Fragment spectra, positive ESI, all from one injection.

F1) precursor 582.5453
++++ (>50%): 264.269 [C18H34N+],564.535 [C36H70NO3+ (loss of H2O)]
+++ (20-50%): 252.269 [C17H34N+]
++ (5-20%): 282.279 [C18H36NO+],546.525 [C36H68NO2+ (loss of 2 H2O)]
+ (<5%): 56.050,60.045,81.071,82.066,95.086
Assignment: Lipid Cer 36:1;O3 (C36H71NO4, [M+H]+); chains and positions are not fixed. (p = 0.91). Observed at 1097 s.

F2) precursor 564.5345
++++ (>50%): 264.269 [C18H34N+],564.535 [precursor]
++ (5-20%): 252.269 [C17H34N+],282.279,546.524 [C36H68NO2+ (loss of H2O)]
+ (<5%): 56.050,60.045,67.055 [C5H7+],95.086,121.102
Assignment: Fragments are those of a ceramide. Mass fits Cer 18:1;O2/18:1, C36H69NO3, as [M+H]+. Co-elutes with F1, which gives this ion as a fragment: possibly formed in the source. Observed at 1097 s.

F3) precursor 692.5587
++++ (>50%): 184.073
+++ (20-50%): 577.519 [C37H69O4+],692.559 [precursor]
++ (5-20%): 57.071 [C4H9+],71.086 [C5H11+],81.071 [C6H9+],83.086 [C6H11+],86.097 [C5H12N+],95.086 [C7H11+]
+ (<5%): 97.102 [C7H13+]
Assignment: ether phosphatidylcholine; PC O-30:0; C38H78NO7P; [M+H]+. Observed at 1079 s.

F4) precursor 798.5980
++++ (>50%): 184.073
+++ (20-50%): 798.604 [precursor]
++ (5-20%): 86.097 [C5H12N+],125.000 [C2H6O4P+]
+ (<5%): 60.082,120.966,185.077,186.078,262.253 [C18H32N+],780.632
Assignment: The ion is C45H85NO8P+. Likely class: Glycerophospholipids. (p = 0.99). Observed at 1081 s.

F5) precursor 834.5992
++++ (>50%): 184.073
+++ (20-50%): 651.535
++ (5-20%): 86.097 [C5H12N+],91.055 [C7H7+],125.000 [C2H6O4P+],185.077
+ (<5%): 71.086 [C5H11+],79.055,81.071 [C6H9+],95.086 [C7H11+]
Assignment: PC 40:6, C48H84NO8P, [M+H]+; phosphatidylcholine by its class-specific fragments. Observed at 1092 s.

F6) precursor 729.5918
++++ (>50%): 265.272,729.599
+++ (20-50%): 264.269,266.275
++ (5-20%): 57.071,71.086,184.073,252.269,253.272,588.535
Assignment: No annotation. Observed at 1096 s.

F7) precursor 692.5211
++++ (>50%): 551.503 [C35H67O4+]
+++ (20-50%): 57.070 [C4H9+],71.086 [C5H11+],95.086 [C7H11+],692.523 [precursor]
++ (5-20%): 81.071 [C6H9+],83.086 [C6H11+],85.102 [C6H13+],97.102 [C7H13+],109.102 [C8H13+]
Assignment: [M+H]+ of PE 32:0, C37H74NO8P (rule-based lipid annotation). Observed at 1099 s.

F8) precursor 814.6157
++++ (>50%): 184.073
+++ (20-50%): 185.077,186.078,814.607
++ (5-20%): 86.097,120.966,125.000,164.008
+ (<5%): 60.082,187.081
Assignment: Not annotated. Observed at 1101 s.

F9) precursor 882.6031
++++ (>50%): 605.550 [C39H73O4+]
++ (5-20%): 67.055 [C5H7+],69.071 [C5H9+],71.086 [C5H11+],81.071 [C6H9+],83.086 [C6H11+],95.086 [C7H11+],97.102 [C7H13+],109.102 [C8H13+],184.073
Assignment: Level 3: PI 36:1 | C45H85O13P | [M+NH4]+. Observed at 1079 s.

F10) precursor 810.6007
++++ (>50%): 184.073
+++ (20-50%): 810.601 [precursor]
++ (5-20%): 86.097 [C5H12N+],125.000 [C2H6O4P+]
+ (<5%): 60.082,104.107
Assignment: Fragments are those of a phosphatidylcholine. Mass fits PC 38:4, C46H84NO8P, as [M+H]+. Observed at 1081 s.

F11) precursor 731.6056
++++ (>50%): 184.073
+++ (20-50%): 731.606 [precursor]
++ (5-20%): 86.097 [C5H12N+],125.000 [C2H6O4P+]
+ (<5%): 60.082,104.107
Assignment: [M+H]+ of SM 36:1;O2, C41H83N2O6P (rule-based lipid annotation). Observed at 1090 s.

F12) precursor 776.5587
++++ (>50%): 776.557 [precursor]
+++ (20-50%): 67.055 [C5H7+],81.071 [C6H9+],91.055 [C7H7+],93.070 [C7H9+],95.086 [C7H11+],184.073,387.289 [C25H39O3+],390.277 [C24H38O4+•],635.540
Assignment: The ion is C45H79NO7P+. Likely class: Glycerophospholipids. (p = 0.95). Observed at 1100 s.

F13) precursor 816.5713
++++ (>50%): 631.566 [C41H75O4+]
+++ (20-50%): 69.070 [C5H9+],81.069 [C6H9+],95.085,816.575 [precursor]
++ (5-20%): 67.054 [C5H7+],83.085 [C6H11+],97.101,109.102 [C8H13+],121.101 [C9H13+]
Assignment: phosphatidylserine; PS 38:2; C44H82NO10P; [M+H]+. Observed at 1093 s.

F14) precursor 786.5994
++++ (>50%): 184.073
+++ (20-50%): 185.077
++ (5-20%): 86.097 [C5H12N+],125.000 [C2H6O4P+],186.078,603.534
+ (<5%): 60.082,81.070,87.100,95.086
Assignment: Level 3: PC 36:2 | C44H84NO8P | [M+H]+. Observed at 1089 s.

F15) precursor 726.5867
++++ (>50%): 264.269 [C18H34N+],265.272
+++ (20-50%): 266.275
++ (5-20%): 57.070 [C4H9+],71.086 [C5H11+],252.269 [C17H34N+],253.272,282.279 [C18H36NO+],548.531,587.531 [C38H69NO3+•]
Assignment: Fragments are those of a hexosylceramide. Mass fits HexCer 18:1;O2/18:1, C42H79NO8, as [M+H]+. Observed at 1095 s.

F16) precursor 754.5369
++++ (>50%): 613.519 [C40H69O4+],754.538 [precursor]
+++ (20-50%): 57.071 [C4H9+],91.055 [C7H7+],95.086 [C7H11+]
++ (5-20%): 67.055 [C5H7+],71.086 [C5H11+],81.071 [C6H9+],119.086 [C9H11+],327.289 [C20H39O3+]
Assignment: PE 37:4, C42H76NO8P, [M+H]+; phosphatidylethanolamine by its class-specific fragments. Sum composition; the individual chains are not resolved. Observed at 1089 s.

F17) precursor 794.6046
++++ (>50%): 184.073
++ (5-20%): 86.097 [C5H12N+],120.966,125.000 [C2H6O4P+],185.077,186.078,313.274
+ (<5%): 60.082,81.071,617.514
Assignment: Level 3: PC O-38:5 | C46H84NO7P | [M+H]+. Only the total of carbons and double bonds is known. Observed at 1082 s.

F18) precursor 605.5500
++++ (>50%): 605.550 [precursor]
++ (5-20%): 57.071 [C4H9+],67.055 [C5H7+],69.071 [C5H9+],71.086 [C5H11+],81.071 [C6H9+],83.086 [C6H11+],95.086 [C7H11+],97.102 [C7H13+],109.102 [C8H13+]
Assignment: C39H73O4+; most likely C39H74O5 as [M+H-H2O]+. No structure assigned. Likely class: Glycerolipids. (p = 0.95). Observed at 1082 s.

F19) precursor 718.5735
++++ (>50%): 184.073
++ (5-20%): 86.097 [C5H12N+],185.077,605.542
+ (<5%): 60.081,95.086,97.101,125.000 [C2H6O4P+],186.078,591.536
Assignment: Lipid: PC O-32:1 (C40H80NO7P, [M+H]+). Observed at 1083 s.

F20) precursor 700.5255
++++ (>50%): 311.258 [C19H35O3+],390.277 [C20H41NO4P+],700.528 [precursor]
+++ (20-50%): 69.071 [C5H9+],81.071 [C6H9+],83.086 [C6H11+],95.086 [C7H11+],559.508
++ (5-20%): 67.055 [C5H7+],292.300 [C20H38N+]
Assignment: Lipid PE O-34:3 (C39H74NO7P, [M+H]+); chains and positions are not fixed. (p = 0.93). Observed at 1092 s.

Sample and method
Source: Mus musculus
MS platform: Q Exactive
Preparation in this study: Mouse whole brain chloroform lipid extract diluted 3x; reverse phase LC, Q Exactive, positive electrospray, MS/MS with inclusion list at several collision energies.
Sample metadata: method: reverse phase LC, Q Exactive, positive mode; genotype: wild type; material: whole brain; extract: chloroform lipid extract, 3x diluted
Dataset: MetaboLights MTBLS378 - GNPS FDR-controlled metabolite annotation for high-resolution imaging mass spectrometry imaging MS (LC-MS assay)
Keywords: GNPS Metabolomics MetaboLights
MassIVE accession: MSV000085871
